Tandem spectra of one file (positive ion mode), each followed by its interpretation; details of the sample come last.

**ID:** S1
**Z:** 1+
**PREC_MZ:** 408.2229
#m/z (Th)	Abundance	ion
67.055	5	C5H7+
69.071	8	C5H9+
79.055	5	C6H7+
81.071	5	C6H9+
85.029	10	C4H5O2+
91.055	10	C7H7+
93.071	7	C7H9+
95.050	6	C6H7O+
105.070	8	C8H9+
107.086	6	C8H11+
109.065	8	C7H9O+
109.102	6	C8H13+
131.086	4	C10H11+
133.101	56	C10H13+
137.060	5	C8H9O2+
147.117	14	C11H15+
151.112	39	C10H15O+
155.070	10
175.112	9	C12H15O+
193.123	28	C12H17O2+
211.133	100	C12H19O3+
229.144	25	C12H21O4+
-> Level 3: related to the [M+NH4]+ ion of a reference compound, CC(=O)CCC1=C(C)C(OC2OC(CO)C(O)C(O)C2O)C(O)CC1(C)C, with +O -CH2 (+1.9793 Da). Formula C18H30O9, [M+NH4]+. The scaffold is a hypothesis. CE 27.5.

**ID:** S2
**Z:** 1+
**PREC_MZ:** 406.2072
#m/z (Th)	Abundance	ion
67.055	8	C5H7+
71.050	6	C4H7O+
79.055	6	C6H7+
85.029	11	C4H5O2+
85.065	52	C5H9O+
91.055	5	C7H7+
93.071	7	C7H9+
107.086	8	C8H11+
111.044	5	C6H7O2+
119.086	8	C9H11+
121.065	6	C8H9O+
121.102	6	C9H13+
131.086	30	C10H11+
145.101	13	C11H13+
149.096	26	C10H13O+
163.112	11	C11H15O+
165.092	6	C10H13O2+
167.107	18	C10H15O2+
191.107	34	C12H15O2+
209.117	44	C12H17O3+
227.128	100	C12H19O4+
259.113	8
-> 12:4+3O fatty acyl hexoside, C18H28O9, [M+NH4]+, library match (level 2). SMILES O=C(O)CC1CCC(=O)C1CC=CCCOC1OC(CO)C(O)C(O)C1O No standard was run, so an isomer is possible. (Lipids and lipid-like molecules > Fatty Acyls). CE 27.5.

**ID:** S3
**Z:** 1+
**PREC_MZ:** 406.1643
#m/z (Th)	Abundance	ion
56.050	6	C3H6N+
57.034	5	C3H5O+
58.996	8	C2H3S+
76.022	18	C2H6NS+
81.071	15	C6H9+
84.045	20	C4H6NO+
98.097	11	C6H12N+
113.042	5	C6H9S+
116.017	19	C4H6NOS+
130.050	8	C5H8NO3+
131.086	11	C10H11+
144.012	7	C5H6NO2S+
156.084	17	C8H14NS+
156.102	10	C8H14NO2+
157.068	8	C8H13OS+
162.022	20	C5H8NO3S+
174.095	11	C8H16NOS+
179.049	8	C5H11N2O3S+
209.117	18	C12H17O3+
216.069	6	C9H14NO3S+
259.111	100	C11H19N2O3S+
406.164	6	C16H28N3O7S+ precursor
-> C16H28N3O7S+; most likely C16H27N3O7S as [M+H]+. No structure assigned. Likely class: Carboxylic acids and derivatives. CE 27.5.
Chance of each structure for C16H27N3O7S [M+H]+: CCCC(CC=O)SCC(NC(=O)CCC(N)C(=O)O)C(=O)NCC(=O)O (0.30) | other (0.70)

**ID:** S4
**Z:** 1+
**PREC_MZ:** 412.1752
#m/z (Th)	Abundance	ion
81.070	2
93.070	3
95.086	2
119.086	2
129.034	8	C9H5O+
161.060	4	C10H9O2+
189.055	100	C11H9O3+
-> The ion is C23H26NO6+. CE 27.5.

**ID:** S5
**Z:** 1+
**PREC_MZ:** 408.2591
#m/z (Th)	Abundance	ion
55.055	7	C4H7+
67.055	6	C5H7+
81.034	11	C5H5O+
81.071	6	C6H9+
84.045	6
85.065	9	C5H9O+
86.097	25
91.055	6	C7H7+
93.070	11	C7H9+
95.086	8	C7H11+
99.081	77	C6H11O+
105.070	6	C8H9+
107.086	7	C8H11+
109.102	14	C8H13+
119.086	9	C9H11+
120.081	18
133.101	22	C10H13+
135.117	11	C10H15+
136.076	11
175.148	10	C13H19+
193.159	100	C13H21O+
267.160	19
-> The ion is C19H38NO8+. CE 27.5.

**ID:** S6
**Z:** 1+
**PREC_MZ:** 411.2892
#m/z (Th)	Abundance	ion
79.055	21	C6H7+
81.071	30	C6H9+
91.055	28	C7H7+
93.070	34	C7H9+
95.086	25	C7H11+
105.070	62	C8H9+
107.086	36	C8H11+
117.070	18	C9H9+
119.086	50	C9H11+
121.101	21	C9H13+
131.086	34	C10H11+
133.101	29	C10H13+
143.085	20	C11H11+
145.101	69	C11H13+
147.117	50	C11H15+
157.101	35	C12H13+
159.117	93	C12H15+
161.133	24	C12H17+
173.133	27	C13H17+
185.133	21	C14H17+
393.279	38	C27H37O2+ (H2O lost)
411.291	100	C27H39O3+ precursor
-> The ion is C27H39O3+. CE 27.5.

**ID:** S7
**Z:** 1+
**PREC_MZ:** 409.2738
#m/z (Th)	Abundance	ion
67.055	17	C5H7+
79.055	20	C6H7+
81.071	30	C6H9+
91.055	33	C7H7+
93.070	43	C7H9+
95.050	45	C6H7O+
95.086	24	C7H11+
105.070	100	C8H9+
107.086	25	C8H11+
119.086	55	C9H11+
121.101	15	C9H13+
131.086	23	C10H11+
133.101	21	C10H13+
143.085	16	C11H11+
145.101	36	C11H13+
147.117	39	C11H15+
157.101	23	C12H13+
165.091	25	C10H13O2+
175.112	29	C12H15O+
221.154	64	C14H21O2+
234.161	21	C15H22O2+•
409.274	47	C27H37O3+ precursor
-> The ion is C27H37O3+. CE 27.5.

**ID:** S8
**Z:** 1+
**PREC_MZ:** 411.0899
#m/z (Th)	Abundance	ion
81.034	1	C5H5O+
85.029	1	C4H5O2+
101.009	1
119.020	1
143.019	1	C2H7O7+
145.016	1
145.035	1
147.044	1	C9H7O2+
157.035	1	C3H9O7+
163.028	1
185.042	3	C6H10NaO5+
203.054	3	C6H12NaO6+
205.054	1
223.066	4
231.026	4	C10H8NaO5+
249.037	6	C10H10NaO6+
265.077	1
297.083	1
335.083	1
363.077	1
379.072	2
411.090	100	C16H20NaO11+ precursor
-> C16H20NaO11+; most likely C16H20O11 as [M+Na]+. No structure assigned. CE 27.5.

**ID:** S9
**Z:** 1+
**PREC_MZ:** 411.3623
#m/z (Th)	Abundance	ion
67.055	18	C5H7+
69.071	15	C5H9+
79.055	15	C6H7+
81.071	39	C6H9+
93.070	26	C7H9+
95.086	51	C7H11+
105.070	27	C8H9+
107.086	34	C8H11+
109.102	34	C8H13+
119.086	38	C9H11+
121.101	25	C9H13+
131.086	15	C10H11+
133.101	26	C10H13+
135.117	19	C10H15+
145.101	19	C11H13+
147.117	20	C11H15+
159.117	25	C12H15+
187.148	15	C14H19+
203.180	22	C15H23+
221.190	15	C15H25O+
269.226	15	C20H29+
411.362	100	C29H47O+ precursor
-> The ion is C29H47O+. CE 27.5.

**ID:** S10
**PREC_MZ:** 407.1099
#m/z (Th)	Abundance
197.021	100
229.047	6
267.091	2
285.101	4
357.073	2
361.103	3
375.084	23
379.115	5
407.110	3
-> No annotation. CE 27.5.

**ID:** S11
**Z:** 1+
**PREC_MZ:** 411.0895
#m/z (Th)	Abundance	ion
69.034	1	C4H5O+
85.029	1	C4H5O2+
97.029	1	C5H5O2+
101.009	2
119.019	1
143.019	1	C2H7O7+
157.035	2	C3H9O7+
177.055	1	C10H9O3+
185.042	5	C6H10NaO5+
203.054	3	C6H12NaO6+
205.055	1
223.065	4
231.027	4	C10H8NaO5+
249.037	8	C10H10NaO6+
265.079	1
335.082	1
351.078	1
363.074	1
367.093	1
379.073	2
386.146	1
411.090	100	C16H20NaO11+ precursor
-> C16H20NaO11+; most likely C16H20O11 as [M+Na]+. No structure assigned. CE 27.5.

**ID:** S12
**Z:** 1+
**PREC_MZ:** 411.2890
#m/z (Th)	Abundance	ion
81.071	33	C6H9+
91.055	25	C7H7+
93.070	35	C7H9+
95.086	27	C7H11+
105.070	64	C8H9+
107.086	35	C8H11+
117.070	15	C9H9+
119.086	52	C9H11+
121.101	22	C9H13+
131.086	33	C10H11+
133.101	29	C10H13+
143.086	19	C11H11+
145.101	71	C11H13+
147.117	45	C11H15+
157.101	28	C12H13+
159.117	100	C12H15+
161.133	29	C12H17+
171.117	18	C13H15+
173.133	31	C13H17+
185.132	17	C14H17+
393.279	31	C27H37O2+ (H2O lost)
411.289	98	C27H39O3+ precursor
-> The ion is C27H39O3+. CE 27.5.

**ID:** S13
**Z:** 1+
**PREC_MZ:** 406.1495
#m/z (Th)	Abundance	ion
69.034	3
85.029	5	C4H5O2+
198.091	3
216.102	2
226.087	3
244.097	100	C14H14NO3+
406.151	4	C20H24NO8+ precursor
-> The ion is C20H24NO8+. CE 27.5.

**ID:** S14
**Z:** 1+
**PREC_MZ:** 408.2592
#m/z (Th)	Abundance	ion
55.055	10	C4H7+
67.055	12	C5H7+
69.071	11	C5H9+
81.070	11	C6H9+
85.029	13	C4H5O2+
91.055	10	C7H7+
93.070	22	C7H9+
95.086	23	C7H11+
99.081	48	C6H11O+
105.070	17	C8H9+
107.086	33	C8H11+
109.102	49	C8H13+
119.086	40	C9H11+
121.101	17	C9H13+
123.080	9	C8H11O+
133.101	99	C10H13+
135.117	79	C10H15+
137.096	21	C9H13O+
175.148	100	C13H19+
177.163	7	C13H21+
193.159	82	C13H21O+
211.169	49	C13H23O2+
-> C19H38NO8+; most likely C19H34O8 as [M+NH4]+. No structure assigned. CE 27.5.

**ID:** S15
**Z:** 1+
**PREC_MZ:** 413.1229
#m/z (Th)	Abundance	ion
91.055	16	C7H7+
129.034	13	C9H5O+
139.039	9	C7H7O3+
145.028	13	C9H5O2+
159.044	12	C10H7O2+
177.055	16	C10H9O3+
189.055	100	C11H9O3+
191.086	16	C15H11+
205.049	11	C11H9O4+
219.081	20	C16H11O+
247.076	19	C17H11O2+
265.086	13	C17H13O3+
275.071	20	C18H11O3+
293.081	13	C18H13O4+
303.065	13	C19H11O4+
321.076	12	C19H13O5+ (C3H8O3 lost)
335.091	15	C20H15O5+ (C2H6O3 lost)
353.102	13	C20H17O6+ (C2H4O2 lost)
363.086	16
381.096	22
395.113	9	C22H19O7+ (H2O lost)
413.123	20	C22H21O8+ precursor
-> The ion is C22H21O8+. CE 27.5.

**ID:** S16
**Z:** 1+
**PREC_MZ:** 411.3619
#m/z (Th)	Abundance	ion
69.071	17	C5H9+
81.071	40	C6H9+
93.070	30	C7H9+
95.086	66	C7H11+
105.070	22	C8H9+
107.086	56	C8H11+
109.102	31	C8H13+
119.086	25	C9H11+
121.101	35	C9H13+
133.101	18	C10H13+
135.117	23	C10H15+
147.117	18	C11H15+
149.133	32	C11H17+
161.133	16	C12H17+
163.148	58	C12H19+
175.148	19	C13H19+
177.164	27	C13H21+
189.164	25	C14H21+
191.180	19	C14H23+
203.180	34	C15H23+
231.211	18	C17H27+
411.362	100	C29H47O+ precursor
-> The ion is C29H47O+. Likely class: Prenol lipids. CE 27.5.

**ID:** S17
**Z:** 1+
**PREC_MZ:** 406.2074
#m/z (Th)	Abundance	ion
69.071	3
71.050	5	C4H7O+
79.055	8	C6H7+
91.055	7	C7H7+
93.071	10	C7H9+
98.976	3
105.070	7	C8H9+
107.086	16	C8H11+
119.086	4	C9H11+
121.065	11	C8H9O+
121.101	8	C9H13+
131.086	60	C10H11+
133.101	3
145.101	16	C11H13+
147.117	3
149.096	22	C10H13O+
153.055	3
163.112	8	C11H15O+
173.132	4
191.107	17	C12H15O2+
191.143	8	C13H19O+
209.117	100	C12H17O3+
-> C18H32NO9+; most likely C18H28O9 as [M+NH4]+. No structure assigned. Likely class: Fatty Acyls. CE 27.5.
Chance of each structure for C18H28O9 [M+NH4]+: CC=CC(CC1C(=O)CCC1CC(=O)O)OC1OC(CO)C(O)C(O)C1O (0.14) | beta-Glucopyranosyl-11-hydroxyjasmonic acid, CC(C=CCC1C(=O)CCC1CC(=O)O)OC1OC(CO)C(O)C(O)C1O (0.14) | O=C(O)CC1CCC(=O)C1CCC=CCOC1OC(CO)C(O)C(O)C1O (0.09) | O=C(O)CC1CCC(=O)C1CC=CCCOC1C(CO)OC(O)C(O)C1O (0.05) | other (0.58)

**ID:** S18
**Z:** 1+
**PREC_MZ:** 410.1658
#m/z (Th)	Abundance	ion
69.034	8	C4H5O+
69.944	6
79.055	5	C6H7+
85.029	32	C4H5O2+
91.055	6	C7H7+
93.070	8	C7H9+
97.029	8	C5H5O2+
98.976	8
103.055	4	C8H7+
105.070	7	C8H9+
109.029	4	C6H5O2+
121.065	34	C8H9O+
127.039	7	C6H7O3+
145.050	5	C6H9O4+
147.044	5	C9H7O2+
149.060	59	C9H9O2+
159.044	5	C10H7O2+
167.070	16	C9H11O3+
177.055	100	C10H9O3+
195.065	48	C10H11O4+
213.076	21	C10H13O5+
325.022	5
-> C16H28NO11+; most likely C16H24O11 as [M+NH4]+. No structure assigned. Likely class: Prenol lipids. CE 27.5.
Chance of each structure for C16H24O11 [M+NH4]+: CC1C(O)C2OC(=O)C3C(OC4OC(CO)C(O)C(O)C4O)OCC1(O)C23 (0.19) | Shanzhiside, CC1(O)CC(O)C2C(C(=O)O)=COC(OC3OC(CO)C(O)C(O)C3O)C21 (0.15) | Caryoptosidic acid, CC1(O)C(O)CC2C(C(=O)O)=COC(OC3OC(CO)C(O)C(O)C3O)C21 (0.04) | other (0.62)

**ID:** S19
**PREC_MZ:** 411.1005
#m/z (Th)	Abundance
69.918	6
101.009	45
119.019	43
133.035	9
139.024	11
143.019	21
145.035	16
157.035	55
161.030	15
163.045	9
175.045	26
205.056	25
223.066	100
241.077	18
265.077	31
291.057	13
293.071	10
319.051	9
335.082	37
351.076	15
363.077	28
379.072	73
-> Unassigned. CE 27.5.

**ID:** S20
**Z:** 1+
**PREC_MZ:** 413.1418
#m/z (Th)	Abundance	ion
74.061	2	C3H8NO+
119.036	3	C5H3N4+
120.066	9	C4H10NO3+ (piece *NC(C(=O)O)C(C)O)
136.062	100	C5H6N5+ protonated adenine
162.041	60	C6H4N5O+
163.039	5	C9H7O3+
281.099	60	C10H13N6O4+ (piece *n1cnc2c(NC(=O)NC(C(=O)O)C(C)O)ncnc21)
-> [M+H]+, C15H20N6O8, CC(O)C(NC(=O)Nc1ncnc2c1ncn2C1OC(CO)C(O)C1O)C(=O)O, N6-Threonylcarbamoyladenosine [level 2]. (Nucleosides, nucleotides, and analogues / Purine nucleosides). CE 27.5.

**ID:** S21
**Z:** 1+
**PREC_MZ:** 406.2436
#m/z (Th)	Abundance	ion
85.029	17	C4H5O2+
91.055	11	C7H7+
95.050	41	C6H7O+
95.086	8	C7H11+
97.065	22	C6H9O+
99.045	12	C5H7O2+
105.071	9	C8H9+
107.086	21	C8H11+
109.065	26	C7H9O+
109.102	9	C8H13+
119.086	12	C9H11+
121.101	16	C9H13+
131.086	9	C10H11+
133.101	43	C10H13+
135.081	8	C9H11O+
147.117	20	C11H15+
149.096	8	C10H13O+
153.091	30	C9H13O2+
173.132	18	C13H17+
191.143	45	C13H19O+
209.154	92	C13H21O2+
227.164	100	C13H23O3+
-> C19H36NO8+; most likely C19H32O8 as [M+NH4]+. No structure assigned. CE 27.5.

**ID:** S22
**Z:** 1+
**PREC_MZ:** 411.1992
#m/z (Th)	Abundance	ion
69.034	1	C4H5O+
70.066	1
85.029	1	C4H5O2+
91.055	1	C7H7+
107.086	1	C8H11+
135.045	1	C8H7O2+
145.028	1	C9H5O2+
147.044	1	C9H7O2+
147.092	1
163.039	2	C9H7O3+
177.055	1	C10H9O3+
191.081	1
203.053	14	C6H12NaO6+
231.102	2
231.135	2	C13H20NaO2+
249.097	1	C10H17O7+
267.109	1
291.109	2	C12H19O8+
309.118	2
325.141	1
353.157	10	C16H26NaO7+ (C3H6O lost)
411.199	100	C19H32NaO8+ precursor
-> C19H32NaO8+; most likely C19H32O8 as [M+Na]+. No structure assigned. CE 27.5.
Chance of each structure for C19H32O8 [M+Na]+: CC(=O)CC(O)C1=C(C)CC(OC2OC(CO)C(O)C(O)C2O)CC1(C)C (in silico) (0.06) | CC(=O)CCC1=C(C)C(OC2OC(CO)C(O)C(O)C2O)C(O)CC1(C)C (0.03) | Rehmaionoside C, CC(=O)C=CC1(O)C(C)(C)CCCC1(C)OC1OC(CO)C(O)C(O)C1O (0.03) | other (0.88)

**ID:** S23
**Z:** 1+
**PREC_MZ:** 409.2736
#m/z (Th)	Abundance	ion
67.055	17	C5H7+
79.055	24	C6H7+
81.071	32	C6H9+
91.055	34	C7H7+
93.070	51	C7H9+
95.050	46	C6H7O+
95.086	29	C7H11+
105.070	100	C8H9+
107.086	23	C8H11+
119.086	56	C9H11+
121.065	18	C8H9O+
123.081	18	C8H11O+
131.086	21	C10H11+
133.101	18	C10H13+
143.086	17	C11H11+
145.101	31	C11H13+
147.117	29	C11H15+
157.101	21	C12H13+
165.091	24	C10H13O2+
175.112	17	C12H15O+
221.154	69	C14H21O2+
409.274	47	C27H37O3+ precursor
-> The ion is C27H37O3+. CE 27.5.

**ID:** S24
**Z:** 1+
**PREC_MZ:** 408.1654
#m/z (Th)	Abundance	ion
69.034	2
85.029	4	C4H5O2+
244.097	2
245.101	3
246.113	100	C14H16NO3+
408.165	9	C20H26NO8+ precursor
-> C20H26NO8+; most likely C20H25NO8 as [M+H]+. No structure assigned. CE 27.5.

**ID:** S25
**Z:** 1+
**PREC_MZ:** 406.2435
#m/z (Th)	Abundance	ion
55.055	14	C4H7+
81.070	12	C6H9+
83.050	12	C5H7O+
85.029	13	C4H5O2+
85.065	21	C5H9O+
93.070	12	C7H9+
95.050	26	C6H7O+
107.086	13	C8H11+
109.065	14	C7H9O+
109.101	12	C8H13+
121.101	12	C9H13+
131.086	15	C10H11+
133.102	26	C10H13+
151.112	14	C10H15O+
153.091	17	C9H13O2+
167.144	14	C11H19O+
173.133	18	C13H17+
191.143	19	C13H19O+
209.119	19
209.154	100	C13H21O2+
227.128	30	C12H19O4+
227.164	12	C13H23O3+
-> C19H36NO8+; most likely C19H32O8 as [M+NH4]+. No structure assigned. CE 27.5.

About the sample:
Species named by the depositors: Gardenia jasminoides
Mass spectrometer: Q Exactive
Data set: Reference metabolome of Gardenia jasminoides, several tissues, redundant spectra removed
